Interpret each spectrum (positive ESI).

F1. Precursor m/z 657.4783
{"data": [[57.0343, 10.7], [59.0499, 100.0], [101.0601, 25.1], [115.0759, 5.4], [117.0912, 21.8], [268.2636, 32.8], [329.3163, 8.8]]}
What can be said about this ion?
Best structure, with high confidence: PPG (11), CC(O)COC(C)COC(C)COC(C)COC(C)COC(C)COC(C)COC(C)COC(C)COC(C)COC(C)CO (C33H68O12, [M+H]+). Likely class: Organooxygen compounds. (p = 0.92). RT = 14.1 min.
Candidates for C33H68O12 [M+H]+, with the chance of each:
- 92% PPG (11), CC(O)COC(C)COC(C)COC(C)COC(C)COC(C)COC(C)COC(C)COC(C)COC(C)COC(C)CO
- 8% none of these
Assigned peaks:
- 57.0343: C3H5O+
- 59.0499: C3H7O+
- 101.0601: C5H9O2+
- 115.0759: C6H11O2+
- 117.0912: C6H13O2+

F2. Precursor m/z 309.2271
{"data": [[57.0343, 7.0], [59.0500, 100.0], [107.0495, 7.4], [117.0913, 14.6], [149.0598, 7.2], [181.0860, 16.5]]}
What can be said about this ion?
C15H33O6+; most likely C15H32O6 as [M+H]+. No structure assigned. (p = 0.99). RT = 14.1 min.
Candidates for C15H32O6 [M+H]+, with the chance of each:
- 14% PPG (5), CC(O)COC(C)COC(C)COC(C)COC(C)CO
- 5% CC(O)COCC(C)OC(C)COCC(C)OC(C)CO
- 81% none of these
Assigned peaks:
- 57.0343: C3H5O+
- 59.0500: C3H7O+
- 107.0495: C7H7O+
- 117.0913: C6H13O2+ (loss of C9H20O4)

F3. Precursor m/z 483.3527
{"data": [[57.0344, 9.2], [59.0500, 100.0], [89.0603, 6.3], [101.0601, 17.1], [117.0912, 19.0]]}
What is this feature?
[M+H]+ of PPG (8) (C24H50O9); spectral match. CC(O)COC(C)COC(C)COC(C)COC(C)COC(C)COC(C)COC(C)CO. RT = 14.2 min.
Assigned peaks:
- 57.0344: C3H5O+
- 59.0500: C3H7O+
- 117.0912: C6H13O2+

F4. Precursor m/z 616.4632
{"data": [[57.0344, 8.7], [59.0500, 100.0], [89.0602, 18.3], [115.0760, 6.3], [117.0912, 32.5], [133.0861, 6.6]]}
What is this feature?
PPG (10), CC(O)COC(C)COC(C)COC(C)COC(C)COC(C)COC(C)COC(C)COC(C)COC(C)CO or a close isomer (C30H62O11, [M+NH4]+). Likely class: Organooxygen compounds. (p = 0.96). RT = 14.2 min.
Candidates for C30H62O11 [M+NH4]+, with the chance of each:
- 34% PPG (10), CC(O)COC(C)COC(C)COC(C)COC(C)COC(C)COC(C)COC(C)COC(C)COC(C)CO
- 66% none of these
Assigned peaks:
- 57.0344: C3H5O+
- 59.0500: C3H7O+
- 89.0602: C4H9O2+
- 115.0760: C6H11O2+
- 117.0912: C6H13O2+
- 133.0861: C6H13O3+

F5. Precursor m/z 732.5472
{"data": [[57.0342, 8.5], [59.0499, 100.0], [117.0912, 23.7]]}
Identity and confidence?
Best structure, with high confidence: PPG (12), CC(O)COC(C)COC(C)COC(C)COC(C)COC(C)COC(C)COC(C)COC(C)COC(C)COC(C)COC(C)CO (C36H74O13, [M+NH4]+). (p = 0.95). RT = 14.2 min.
Candidates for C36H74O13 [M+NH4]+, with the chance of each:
- 95% PPG (12), CC(O)COC(C)COC(C)COC(C)COC(C)COC(C)COC(C)COC(C)COC(C)COC(C)COC(C)COC(C)CO
- 5% none of these
Assigned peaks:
- 57.0342: C3H5O+
- 59.0499: C3H7O+
- 117.0912: C6H13O2+

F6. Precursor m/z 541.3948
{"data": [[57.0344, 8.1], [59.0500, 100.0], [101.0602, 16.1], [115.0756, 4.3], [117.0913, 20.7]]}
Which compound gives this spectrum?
C27H56O10, seen as [M+H]+. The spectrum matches PPG (9), CC(O)COC(C)COC(C)COC(C)COC(C)COC(C)COC(C)COC(C)COC(C)CO (MSI level 2). No standard was run, so an isomer is possible. RT = 14.2 min.
Assigned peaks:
- 57.0344: C3H5O+
- 59.0500: C3H7O+
- 115.0756: C6H11O2+
- 117.0913: C6H13O2+

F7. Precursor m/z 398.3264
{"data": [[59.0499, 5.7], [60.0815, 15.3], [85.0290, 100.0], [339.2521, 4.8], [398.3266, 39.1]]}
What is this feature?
[M+H]+ of CAR 16:1, C23H43NO4 (rule-based lipid annotation). RT = 14.2 min.
Assigned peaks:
- 59.0499: C3H7O+
- 60.0815: C3H10N+
- 85.0290: C4H5O2+
- 398.3266: C23H44NO4+ precursor

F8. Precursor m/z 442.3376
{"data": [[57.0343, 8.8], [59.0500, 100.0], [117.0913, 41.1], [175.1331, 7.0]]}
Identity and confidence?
PPG (7), CC(O)COC(C)COC(C)COC(C)COC(C)COC(C)COC(C)CO or a close isomer (C21H44O8, [M+NH4]+). Likely class: Organooxygen compounds. (p = 0.93). RT = 14.2 min.
Candidates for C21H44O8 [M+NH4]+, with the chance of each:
- 34% PPG (7), CC(O)COC(C)COC(C)COC(C)COC(C)COC(C)COC(C)CO
- 6% CC(O)COCC(C)OCC(C)OCC(C)OCC(C)OCC(C)OCC(C)O
- 60% none of these
Assigned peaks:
- 57.0343: C3H5O+
- 59.0500: C3H7O+
- 117.0913: C6H13O2+
- 175.1331: C9H19O3+

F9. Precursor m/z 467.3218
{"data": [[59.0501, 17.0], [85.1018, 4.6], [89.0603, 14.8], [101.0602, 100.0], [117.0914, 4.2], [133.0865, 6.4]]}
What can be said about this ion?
Ion formula C23H47O9+; adduct and structure open. (p = 0.98). RT = 14.2 min.
Assigned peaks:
- 59.0501: C3H7O+
- 85.1018: C6H13+
- 89.0603: C4H9O2+
- 101.0602: C5H9O2+
- 117.0914: C6H13O2+
- 133.0865: C6H13O3+

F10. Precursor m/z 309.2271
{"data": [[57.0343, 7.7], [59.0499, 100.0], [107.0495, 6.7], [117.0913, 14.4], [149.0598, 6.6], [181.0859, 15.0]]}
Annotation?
C15H33O6+; most likely C15H32O6 as [M+H]+. No structure assigned. Likely class: Organooxygen compounds. (p = 0.99). RT = 14.2 min.
Candidates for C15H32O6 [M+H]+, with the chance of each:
- 14% PPG (5), CC(O)COC(C)COC(C)COC(C)COC(C)CO
- 5% CC(O)COCC(C)OC(C)COCC(C)OC(C)CO
- 81% none of these
Assigned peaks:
- 57.0343: C3H5O+
- 59.0499: C3H7O+
- 107.0495: C7H7O+
- 117.0913: C6H13O2+ (loss of C9H20O4)

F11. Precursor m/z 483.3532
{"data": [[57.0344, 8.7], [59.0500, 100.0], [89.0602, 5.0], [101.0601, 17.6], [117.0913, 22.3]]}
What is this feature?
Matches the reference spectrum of PPG (8). Formula C24H50O9, ion [M+H]+, structure CC(O)COC(C)COC(C)COC(C)COC(C)COC(C)COC(C)COC(C)CO. Compound class: Organooxygen compounds. RT = 14.2 min.
Assigned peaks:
- 57.0344: C3H5O+
- 59.0500: C3H7O+
- 117.0913: C6H13O2+

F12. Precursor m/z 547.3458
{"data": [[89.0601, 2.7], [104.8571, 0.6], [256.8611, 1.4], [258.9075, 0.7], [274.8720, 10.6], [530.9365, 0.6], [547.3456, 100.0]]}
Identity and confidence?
Not annotated. RT = 14.2 min

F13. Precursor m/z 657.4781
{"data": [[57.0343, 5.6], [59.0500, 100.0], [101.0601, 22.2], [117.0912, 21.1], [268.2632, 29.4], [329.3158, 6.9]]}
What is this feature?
Best structure, with high confidence: PPG (11), CC(O)COC(C)COC(C)COC(C)COC(C)COC(C)COC(C)COC(C)COC(C)COC(C)COC(C)CO (C33H68O12, [M+H]+). Likely class: Organooxygen compounds. (p = 0.92). RT = 14.3 min.
Candidates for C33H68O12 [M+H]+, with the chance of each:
- 92% PPG (11), CC(O)COC(C)COC(C)COC(C)COC(C)COC(C)COC(C)COC(C)COC(C)COC(C)COC(C)CO
- 8% none of these
Assigned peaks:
- 57.0343: C3H5O+
- 59.0500: C3H7O+
- 101.0601: C5H9O2+
- 117.0912: C6H13O2+

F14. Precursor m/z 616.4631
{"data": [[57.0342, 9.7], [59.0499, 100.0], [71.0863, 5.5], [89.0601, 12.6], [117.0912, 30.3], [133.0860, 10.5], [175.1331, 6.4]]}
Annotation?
PPG (10), CC(O)COC(C)COC(C)COC(C)COC(C)COC(C)COC(C)COC(C)COC(C)COC(C)CO or a close isomer (C30H62O11, [M+NH4]+). Likely class: Organooxygen compounds. (p = 0.96). RT = 14.3 min.
Candidates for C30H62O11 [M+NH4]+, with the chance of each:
- 34% PPG (10), CC(O)COC(C)COC(C)COC(C)COC(C)COC(C)COC(C)COC(C)COC(C)COC(C)CO
- 66% none of these
Assigned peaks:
- 57.0342: C3H5O+
- 59.0499: C3H7O+
- 71.0863: C5H11+
- 89.0601: C4H9O2+
- 117.0912: C6H13O2+
- 133.0860: C6H13O3+
- 175.1331: C9H19O3+

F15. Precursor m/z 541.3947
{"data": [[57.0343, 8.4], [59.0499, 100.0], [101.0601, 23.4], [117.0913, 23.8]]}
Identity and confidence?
Level 2: PPG (9) | C27H56O10 | [M+H]+ | CC(O)COC(C)COC(C)COC(C)COC(C)COC(C)COC(C)COC(C)COC(C)CO A positional isomer or stereoisomer could give the same spectrum. RT = 14.3 min.
Assigned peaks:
- 57.0343: C3H5O+
- 59.0499: C3H7O+
- 117.0913: C6H13O2+

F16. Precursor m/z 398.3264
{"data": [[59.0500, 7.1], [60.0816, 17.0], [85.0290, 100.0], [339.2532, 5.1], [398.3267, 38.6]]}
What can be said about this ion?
Level 3: CAR 16:1 | C23H43NO4 | [M+H]+. The chain is known only by its carbons and double bonds. RT = 14.3 min.
Assigned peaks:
- 59.0500: C3H7O+
- 60.0816: C3H10N+
- 85.0290: C4H5O2+
- 339.2532: C20H35O4+ (loss of C3H9N)
- 398.3267: C23H44NO4+ precursor

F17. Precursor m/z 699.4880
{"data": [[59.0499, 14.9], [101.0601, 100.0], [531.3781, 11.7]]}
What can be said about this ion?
Unknown. RT = 14.3 min

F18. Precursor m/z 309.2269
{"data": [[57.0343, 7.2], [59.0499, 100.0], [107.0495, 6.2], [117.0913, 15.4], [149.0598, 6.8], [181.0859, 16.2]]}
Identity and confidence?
C15H33O6+; most likely C15H32O6 as [M+H]+. No structure assigned. Likely class: Organooxygen compounds. (p = 0.99). RT = 14.3 min.
Candidates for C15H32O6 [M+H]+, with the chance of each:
- 14% PPG (5), CC(O)COC(C)COC(C)COC(C)COC(C)CO
- 5% CC(O)COCC(C)OC(C)COCC(C)OC(C)CO
- 81% none of these
Assigned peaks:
- 57.0343: C3H5O+
- 59.0499: C3H7O+
- 107.0495: C7H7O+
- 117.0913: C6H13O2+ (loss of C9H20O4)

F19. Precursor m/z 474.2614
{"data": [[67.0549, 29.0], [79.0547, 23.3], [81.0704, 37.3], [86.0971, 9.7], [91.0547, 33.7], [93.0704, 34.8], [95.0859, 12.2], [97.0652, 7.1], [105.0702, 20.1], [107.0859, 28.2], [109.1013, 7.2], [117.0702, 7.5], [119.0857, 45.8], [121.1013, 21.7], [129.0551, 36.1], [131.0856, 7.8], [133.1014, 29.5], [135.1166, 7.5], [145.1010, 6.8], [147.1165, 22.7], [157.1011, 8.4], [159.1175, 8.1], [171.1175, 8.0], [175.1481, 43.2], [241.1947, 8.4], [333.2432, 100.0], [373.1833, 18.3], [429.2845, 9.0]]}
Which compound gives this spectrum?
LPE 18:4, C23H40NO7P, [M+H]+; lysophosphatidylethanolamine by its class-specific fragments. The chain is known only by its carbons and double bonds. RT = 14.3 min.
Assigned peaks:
- 67.0549: C5H7+
- 79.0547: C6H7+
- 81.0704: C6H9+
- 91.0547: C7H7+
- 93.0704: C7H9+
- 95.0859: C7H11+
- 97.0652: C6H9O+
- 105.0702: C8H9+
- 107.0859: C8H11+
- 109.1013: C8H13+
- 117.0702: C9H9+
- 119.0857: C9H11+
- 121.1013: C9H13+
- 129.0551: C6H9O3+
- 131.0856: C10H11+
- 133.1014: C10H13+
- 135.1166: C10H15+
- 145.1010: C11H13+
- 147.1165: C11H15+
- 157.1011: C12H13+
- 159.1175: C12H15+
- 171.1175: C13H15+
- 175.1481: C13H19+
- 333.2432: C21H33O3+ (loss of C2H8NO4P)

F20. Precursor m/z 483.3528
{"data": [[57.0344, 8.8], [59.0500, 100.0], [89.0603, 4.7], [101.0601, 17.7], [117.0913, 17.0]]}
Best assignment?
[M+H]+ of PPG (8) (C24H50O9); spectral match. CC(O)COC(C)COC(C)COC(C)COC(C)COC(C)COC(C)COC(C)CO. Belongs to Organic oxygen compounds > Organooxygen compounds. RT = 14.3 min.
Assigned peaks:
- 57.0344: C3H5O+
- 59.0500: C3H7O+
- 117.0913: C6H13O2+

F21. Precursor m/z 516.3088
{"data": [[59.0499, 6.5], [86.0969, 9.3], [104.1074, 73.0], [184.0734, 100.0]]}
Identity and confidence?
LPC 18:4, C26H46NO7P, [M+H]+; lysophosphatidylcholine by its class-specific fragments. RT = 14.4 min.
Assigned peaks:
- 59.0499: C3H7O+
- 86.0969: C5H12N+
- 104.1074: C5H14NO+
- 184.0734: C5H15NO4P+

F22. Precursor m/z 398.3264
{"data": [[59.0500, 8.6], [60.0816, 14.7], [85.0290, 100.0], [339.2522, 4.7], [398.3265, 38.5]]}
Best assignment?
Lipid: CAR 16:1 (C23H43NO4, [M+H]+). RT = 14.4 min.
Assigned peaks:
- 59.0500: C3H7O+
- 60.0816: C3H10N+
- 85.0290: C4H5O2+
- 398.3265: C23H44NO4+ precursor

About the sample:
Sample origin: Bathymodiolus brooksi
Instrument: Q Exactive
Study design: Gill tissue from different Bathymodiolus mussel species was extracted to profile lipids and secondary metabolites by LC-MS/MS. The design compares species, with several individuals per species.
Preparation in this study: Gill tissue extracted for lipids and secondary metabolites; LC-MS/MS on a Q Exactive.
Material: gill tissue
Dataset: Bathymodiolus comp
